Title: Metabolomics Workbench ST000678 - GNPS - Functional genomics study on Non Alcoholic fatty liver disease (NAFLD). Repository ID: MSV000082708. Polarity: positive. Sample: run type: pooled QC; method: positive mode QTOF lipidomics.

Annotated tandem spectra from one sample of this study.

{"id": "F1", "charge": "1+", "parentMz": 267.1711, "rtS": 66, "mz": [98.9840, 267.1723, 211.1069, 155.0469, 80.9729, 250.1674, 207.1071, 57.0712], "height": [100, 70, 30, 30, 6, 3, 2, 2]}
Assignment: Tributyl phosphate, CCCCOP(=O)(OCCCC)OCCCC; C12H27O4P, [M+H]+. No standard was run.
Peak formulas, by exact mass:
  80.9729 H2O3P+
  98.9840 H4O4P+
  155.0469 C4H12O4P+
  267.1723 precursor
Possible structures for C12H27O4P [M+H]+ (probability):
  Tributyl phosphate, CCCCOP(=O)(OCCCC)OCCCC (0.92)
  none of these (0.08)

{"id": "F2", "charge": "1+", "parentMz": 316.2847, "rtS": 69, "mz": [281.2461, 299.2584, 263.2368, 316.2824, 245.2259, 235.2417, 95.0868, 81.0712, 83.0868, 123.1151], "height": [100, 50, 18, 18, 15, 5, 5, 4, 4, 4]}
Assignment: Likely formula C18H34O3 ([M+NH4]+, ion C18H38NO3+). Class: Fatty Acyls.
Peak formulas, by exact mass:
  235.2417 C17H31+ loss of CH7NO3
  245.2259 C18H29+ loss of H9NO3
  263.2368 C18H31O+ loss of 2 H2O + NH3
  281.2461 C18H33O2+ loss of H2O + NH3
  299.2584 C18H35O3+ loss of NH3
  316.2824 precursor
Possible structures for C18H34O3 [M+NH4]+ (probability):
  10-Oxooctadecanoic acid, CCCCCCCCC(=O)CCCCCCCCC(=O)O (0.19)
  FA 18:1+1O, CCCCCCCCC1OC1CCCCCCCC(=O)O (0.13)
  9-Oxooctadecanoic acid, CCCCCCCCCC(=O)CCCCCCCC(=O)O (0.10)
  8-oxo-octadecanoic acid, CCCCCCCCCCC(=O)CCCCCCC(=O)O (0.03)
  12-Oxooctadecanoic acid, CCCCCCC(=O)CCCCCCCCCCC(=O)O (0.03)
  none of these (0.52)

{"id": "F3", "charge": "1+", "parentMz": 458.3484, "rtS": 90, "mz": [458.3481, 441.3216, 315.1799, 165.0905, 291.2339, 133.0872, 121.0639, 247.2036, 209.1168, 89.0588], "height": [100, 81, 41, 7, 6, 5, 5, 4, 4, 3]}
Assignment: Likely formula C25H44O6 ([M+NH4]+, ion C25H48NO6+). Class: Benzene and substituted derivatives.
Peak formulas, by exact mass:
  121.0639 C8H9O+
  165.0905 C10H13O2+
  209.1168 C12H17O3+
  247.2036 C17H27O+
  315.1799 C16H27O6+
  441.3216 C25H45O6+ loss of NH3
  458.3481 precursor
Possible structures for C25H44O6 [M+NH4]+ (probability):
  CCCCCCC(C)(C)c1ccc(OCCOCCOCCOCCOCCO)cc1 (0.50)
  CCCCCCCCCc1ccc(OCCOCCOCCOCCOCCO)cc1 (0.06)
  CCC(C)CCC(CC)c1ccc(OCCOCCOCCOCCOCCO)cc1 (0.04)
  CCCCCC(C)(CC)c1ccc(OCCOCCOCCOCCOCCO)cc1 (0.04)
  none of these (0.36)

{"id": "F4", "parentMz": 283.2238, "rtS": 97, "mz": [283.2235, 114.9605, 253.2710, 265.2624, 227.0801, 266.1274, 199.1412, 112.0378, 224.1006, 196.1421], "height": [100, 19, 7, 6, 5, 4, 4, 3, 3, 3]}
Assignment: Unknown.

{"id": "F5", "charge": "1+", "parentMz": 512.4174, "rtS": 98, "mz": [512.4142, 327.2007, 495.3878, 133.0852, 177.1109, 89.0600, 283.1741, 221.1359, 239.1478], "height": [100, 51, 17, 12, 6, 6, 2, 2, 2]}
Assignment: Likely formula C26H54O8 ([M+NH4]+, ion C26H58NO8+). Class: Organooxygen compounds.
Peak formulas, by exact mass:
  89.0600 C4H9O2+
  133.0852 C6H13O3+
  177.1109 C8H17O4+
  283.1741 C12H27O7+
  327.2007 C14H31O8+
  495.3878 C26H55O8+ loss of NH3
  512.4142 precursor
Possible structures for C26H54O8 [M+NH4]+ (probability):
  Dodecylheptaglycol, CCCCCCCCCCCCOCCOCCOCCOCCOCCOCCOCCO (0.18)
  CCCCCCCCCCC(C)OCCOCCOCCOCCOCCOCCOCCO (in silico) (0.07)
  CCCCCCCC(CCCC)OCCOCCOCCOCCOCCOCCOCCO (0.06)
  none of these (0.69)

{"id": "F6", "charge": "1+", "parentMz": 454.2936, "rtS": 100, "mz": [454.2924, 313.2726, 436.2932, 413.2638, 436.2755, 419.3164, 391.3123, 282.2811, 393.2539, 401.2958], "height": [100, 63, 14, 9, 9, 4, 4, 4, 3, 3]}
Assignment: lysophosphatidylethanolamine; LPE 16:0; C21H44NO7P; [M+H]+.
Peak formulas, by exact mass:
  313.2726 C19H37O3+
  413.2638 C19H42O7P+ loss of C2H3N
  454.2924 precursor

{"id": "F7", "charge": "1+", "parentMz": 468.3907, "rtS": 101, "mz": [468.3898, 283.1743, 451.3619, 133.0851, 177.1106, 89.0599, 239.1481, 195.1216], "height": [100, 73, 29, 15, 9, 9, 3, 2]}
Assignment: Likely formula C24H50O7 ([M+NH4]+, ion C24H54NO7+). Class: Organooxygen compounds.
Peak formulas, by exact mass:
  283.1743 C12H27O7+
  451.3619 C24H51O7+ loss of NH3
  468.3898 precursor
Possible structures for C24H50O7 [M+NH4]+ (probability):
  Hexaethylene glycol monododecyl ether, CCCCCCCCCCCCOCCOCCOCCOCCOCCOCCO (0.45)
  CCCCCCCCCCC(C)OCCOCCOCCOCCOCCOCCO (in silico) (0.04)
  CCCCCCCC(CCCC)OCCOCCOCCOCCOCCOCCO (0.03)
  none of these (0.48)

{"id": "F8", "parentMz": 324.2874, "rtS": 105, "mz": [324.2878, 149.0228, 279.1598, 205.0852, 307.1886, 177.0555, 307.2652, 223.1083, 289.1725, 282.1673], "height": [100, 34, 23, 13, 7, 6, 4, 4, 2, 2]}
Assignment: No annotation.

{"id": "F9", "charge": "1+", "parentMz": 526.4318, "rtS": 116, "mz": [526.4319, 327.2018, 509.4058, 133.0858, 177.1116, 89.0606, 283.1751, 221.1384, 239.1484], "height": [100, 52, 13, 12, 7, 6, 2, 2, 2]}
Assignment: Likely formula C27H56O8 ([M+NH4]+, ion C27H60NO8+). Class: Organooxygen compounds.
Peak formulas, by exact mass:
  283.1751 C12H27O7+
  327.2018 C14H31O8+
  509.4058 C27H57O8+ loss of NH3
  526.4319 precursor

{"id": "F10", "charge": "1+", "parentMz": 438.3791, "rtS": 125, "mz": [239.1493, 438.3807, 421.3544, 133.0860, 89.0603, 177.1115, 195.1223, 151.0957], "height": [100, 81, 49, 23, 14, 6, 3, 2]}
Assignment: Likely formula C23H48O6 ([M+NH4]+, ion C23H52NO6+).
Peak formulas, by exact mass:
  239.1493 C10H23O6+
  438.3807 precursor
Possible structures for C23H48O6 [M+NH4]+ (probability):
  2-[2-[2-[2-(2-tridecoxyethoxy)ethoxy]ethoxy]ethoxy]ethanol, CCCCCCCCCCCCCOCCOCCOCCOCCOCCO (0.20)
  CCCCCCCCCCCC(C)OCCOCCOCCOCCOCCO (in silico) (0.08)
  CC(C)CC(C)CCCC(C)CCOCCOCCOCCOCCOCCO (0.03)
  none of these (0.69)

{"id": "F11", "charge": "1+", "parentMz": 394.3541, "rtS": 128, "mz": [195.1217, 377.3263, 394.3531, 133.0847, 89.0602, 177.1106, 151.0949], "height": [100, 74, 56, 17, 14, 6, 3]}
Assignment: Likely formula C21H44O5 ([M+NH4]+, ion C21H48NO5+). Class: Organooxygen compounds.
Peak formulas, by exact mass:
  195.1217 C8H19O5+
  377.3263 C21H45O5+ loss of NH3
  394.3531 precursor
Possible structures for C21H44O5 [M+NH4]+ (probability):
  2-[2-[2-(2-tridecoxyethoxy)ethoxy]ethoxy]ethanol, CCCCCCCCCCCCCOCCOCCOCCOCCO (0.26)
  2-[2-[2-[2-(11-methyldodecoxy)ethoxy]ethoxy]ethoxy]ethanol, CC(C)CCCCCCCCCCOCCOCCOCCOCCO (0.03)
  none of these (0.71)

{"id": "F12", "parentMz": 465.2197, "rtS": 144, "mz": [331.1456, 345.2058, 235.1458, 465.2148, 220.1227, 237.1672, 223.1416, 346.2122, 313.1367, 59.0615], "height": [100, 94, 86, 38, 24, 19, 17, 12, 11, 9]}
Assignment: Not annotated.

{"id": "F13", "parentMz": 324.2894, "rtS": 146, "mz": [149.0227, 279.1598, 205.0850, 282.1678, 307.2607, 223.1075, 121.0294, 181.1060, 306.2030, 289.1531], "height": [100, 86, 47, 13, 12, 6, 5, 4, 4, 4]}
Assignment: No confident match or formula.

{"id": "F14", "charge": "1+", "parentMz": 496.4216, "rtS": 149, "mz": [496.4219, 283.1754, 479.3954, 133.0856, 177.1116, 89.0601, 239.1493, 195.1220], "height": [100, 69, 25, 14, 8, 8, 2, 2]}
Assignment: Likely formula C26H54O7 ([M+NH4]+, ion C26H58NO7+). Class: Organooxygen compounds.
Peak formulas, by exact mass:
  283.1754 C12H27O7+
  479.3954 C26H55O7+ loss of NH3
  496.4219 precursor
Possible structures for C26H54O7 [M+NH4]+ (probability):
  3,6,9,12,15,18-Hexaoxadotriacontan-1-ol, CCCCCCCCCCCCCCOCCOCCOCCOCCOCCOCCO (0.30)
  CCCCCCCCCCCCC(C)OCCOCCOCCOCCOCCOCCO (in silico) (0.07)
  none of these (0.63)

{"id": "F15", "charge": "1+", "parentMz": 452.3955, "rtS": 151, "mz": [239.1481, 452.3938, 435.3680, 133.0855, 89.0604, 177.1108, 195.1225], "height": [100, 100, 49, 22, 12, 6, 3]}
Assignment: Likely formula C24H50O6 ([M+NH4]+, ion C24H54NO6+).
Peak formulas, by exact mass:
  239.1481 C10H23O6+
  435.3680 C24H51O6+ loss of NH3
  452.3938 precursor
Possible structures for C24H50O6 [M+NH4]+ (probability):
  CCCCCCCCCCCCCCOCCOCCOCCOCCOCCO (0.43)
  CCCCCCCCCCCCC(C)OCCOCCOCCOCCOCCO (in silico) (0.05)
  none of these (0.52)

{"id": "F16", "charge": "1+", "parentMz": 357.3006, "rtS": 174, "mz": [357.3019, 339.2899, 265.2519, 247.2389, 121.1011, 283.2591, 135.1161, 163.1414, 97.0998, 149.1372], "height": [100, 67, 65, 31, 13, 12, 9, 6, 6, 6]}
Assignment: MG 18:1, C21H40O4, [M+H]+ (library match). (monoacylglycerol).
Peak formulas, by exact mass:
  121.1011 C9H13+
  135.1161 C10H15+
  265.2519 C18H33O+ loss of C3H8O3
  339.2899 C21H39O3+ loss of H2O
  357.3019 precursor

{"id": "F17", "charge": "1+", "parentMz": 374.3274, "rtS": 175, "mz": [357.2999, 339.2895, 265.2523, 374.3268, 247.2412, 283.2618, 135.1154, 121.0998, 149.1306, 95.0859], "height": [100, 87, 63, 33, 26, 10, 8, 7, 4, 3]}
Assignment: [M+NH4]+ of MG 18:1, C21H40O4.
Peak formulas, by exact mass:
  247.2412 C18H31+
  265.2523 C18H33O+
  283.2618 C18H35O2+ loss of C3H9NO2
  339.2895 C21H39O3+ loss of H2O + NH3
  357.2999 C21H41O4+ loss of NH3
  374.3268 precursor

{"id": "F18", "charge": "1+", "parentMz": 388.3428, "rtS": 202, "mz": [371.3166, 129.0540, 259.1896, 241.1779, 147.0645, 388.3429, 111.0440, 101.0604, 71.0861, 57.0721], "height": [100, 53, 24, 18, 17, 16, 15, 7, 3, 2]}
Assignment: The ion is C22H46NO4+. Class: Fatty Acyls.
Peak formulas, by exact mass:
  101.0604 C5H9O2+
  111.0440 C6H7O2+
  129.0540 C6H9O3+
  147.0645 C6H11O4+
  259.1896 C14H27O4+
  371.3166 C22H43O4+ loss of NH3
  388.3429 precursor

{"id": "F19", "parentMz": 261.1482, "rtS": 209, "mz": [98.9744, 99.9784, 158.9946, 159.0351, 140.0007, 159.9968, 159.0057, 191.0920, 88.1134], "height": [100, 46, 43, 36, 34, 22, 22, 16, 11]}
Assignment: No confident match or formula.

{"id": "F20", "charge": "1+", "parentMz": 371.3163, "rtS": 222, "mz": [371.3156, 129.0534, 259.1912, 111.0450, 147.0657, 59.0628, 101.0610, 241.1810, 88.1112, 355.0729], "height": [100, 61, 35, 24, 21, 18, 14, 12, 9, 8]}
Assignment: The ion is C22H43O4+. This ion alone may not settle the call.
Peak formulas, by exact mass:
  129.0534 C6H9O3+
  147.0657 C6H11O4+
  259.1912 C14H27O4+
  371.3156 precursor
